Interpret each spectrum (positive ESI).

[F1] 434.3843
89.060 100
195.123 51 C8H19O5+
133.086 50
391.341 49 C22H47O5+ (loss of C2H5N)
85.101 21 C6H13+
83.086 7 C6H11+
97.101 5 C7H13+
93.983 5
262.916 5
84.089 5
ID: Composition C24H52NO5+; not identified further. Likely class: Organooxygen compounds. (p = 0.99). Eluted at 681 s.

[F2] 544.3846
253.071 100 C12H13O6+
139.039 72 C7H7O3+
225.076 56 C11H13O5+
221.045 27 C11H9O5+
285.097 23 C13H17O7+
207.066 23 C11H11O4+
235.060 18 C12H11O5+
267.086 18 C13H15O6+
149.060 16 C9H9O2+
281.138 13 C15H21O5+
ID: C29H54NO8+; most likely C29H50O8 as [M+NH4]+. No structure assigned. (p = 0.98). Eluted at 688 s.

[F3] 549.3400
549.340 100 C29H50NaO8+ precursor
437.216 15 C21H34NaO8+
225.076 14 C11H13O5+
207.066 7 C11H11O4+
489.319 7 C27H46NaO6+ (loss of C2H4O2)
377.194 5 C19H30NaO6+
161.060 3 C10H9O2+
433.256 2 C23H38NaO6+
189.055 2 C11H9O3+
179.071 2 C10H11O3+
ID: C29H50NaO8+; most likely C29H50O8 as [M+Na]+. No structure assigned. This ion alone may not settle the call. (p = 0.92). Eluted at 689 s.

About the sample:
Organism or sample type: Pseudo-nitzschia delicatissima
Instrument: Q-Exactive
Extract: unfiltered
Material: culture dissolved organic matter
Project: Pseudonitzschia Metabolomes
